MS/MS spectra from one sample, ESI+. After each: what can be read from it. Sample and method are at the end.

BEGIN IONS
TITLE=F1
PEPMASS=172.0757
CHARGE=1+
55.019 2
115.054 2
117.070 10 C9H9+
143.073 18 C10H9N+•
144.081 100 C10H10N+
145.065 4
145.084 3
154.065 4
155.060 2
172.076 23 C11H10NO+ precursor
END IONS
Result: The ion is C11H10NO+. Collision energy 27.5.

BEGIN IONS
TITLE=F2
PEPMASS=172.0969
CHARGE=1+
55.055 40 C4H7+
71.050 45 C4H7O+
72.938 27
83.050 34 C5H7O+
98.061 49 C5H8NO+
99.045 35 C5H7O2+
113.060 34 C6H9O2+
131.071 23 C6H11O3+
155.070 23 C8H11O3+
172.097 100 C8H14NO3+ precursor
END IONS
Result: The ion is C8H14NO3+. Collision energy 27.5.

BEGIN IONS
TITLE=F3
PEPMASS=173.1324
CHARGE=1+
90.904 23
91.055 18 C7H7+
119.086 17 C9H11+
129.070 16 C10H9+
131.086 89 C10H11+
143.086 29 C11H11+
145.101 42 C11H13+
149.940 22
158.109 34 C12H14+•
173.133 100 C13H17+ precursor
END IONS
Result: The ion is C13H17+. Collision energy 27.5.
Possible structures (probability): 19% 1,1,6-Trimethyl-1,2-dihydronaphthalene, Cc1ccc2c(c1)C=CCC2(C)C as [M+H]+; 9% 4,6,7-trimethyl-1,2,3,4-tetrahydronaphthalen-1-ol, Cc1cc2c(cc1C)C(O)CCC2C as [M+H-H2O]+; 5% 2,2,4,7-tetramethyl-1,3-dihydroinden-1-ol, Cc1ccc(C)c2c1CC(C)(C)C2O as [M+H-H2O]+; 67% something else

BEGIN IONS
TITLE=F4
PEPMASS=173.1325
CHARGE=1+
55.055 22 C4H7+
83.050 21
91.055 31 C7H7+
105.070 22 C8H9+
111.044 15
117.070 29 C9H9+
129.070 15 C10H9+
131.086 100 C10H11+
145.101 41 C11H13+
173.133 80 C13H17+ precursor
END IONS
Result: The ion is C13H17+. Collision energy 27.5.
Possible structures (probability): 19% 1,1,6-Trimethyl-1,2-dihydronaphthalene, Cc1ccc2c(c1)C=CCC2(C)C as [M+H]+; 9% 4,6,7-trimethyl-1,2,3,4-tetrahydronaphthalen-1-ol, Cc1cc2c(cc1C)C(O)CCC2C as [M+H-H2O]+; 5% 2,2,4,7-tetramethyl-1,3-dihydroinden-1-ol, Cc1ccc(C)c2c1CC(C)(C)C2O as [M+H-H2O]+; 67% something else

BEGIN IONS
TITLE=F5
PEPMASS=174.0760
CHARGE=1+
55.055 8 C4H7+
60.056 5
70.066 25 C4H8N+
82.066 44 C5H8N+
100.076 3
112.076 5 C6H10NO+
116.071 5 C5H10NO2+
119.019 3
128.071 100 C6H10NO2+
174.076 5 C7H12NO4+ precursor
END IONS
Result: C7H12NO4+; most likely C7H11NO4 as [M+H]+. No structure assigned. Class: Carboxylic acids and derivatives. Collision energy 27.5.
Possible structures for C7H11NO4 [M+H]+ (probability): 14% 2,6-Piperidinedicarboxylic acid, O=C(O)C1CCCC(C(=O)O)N1; 86% something else

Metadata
Organism listed for the study: Cucurbita moschata
MS platform: Q Exactive
Project: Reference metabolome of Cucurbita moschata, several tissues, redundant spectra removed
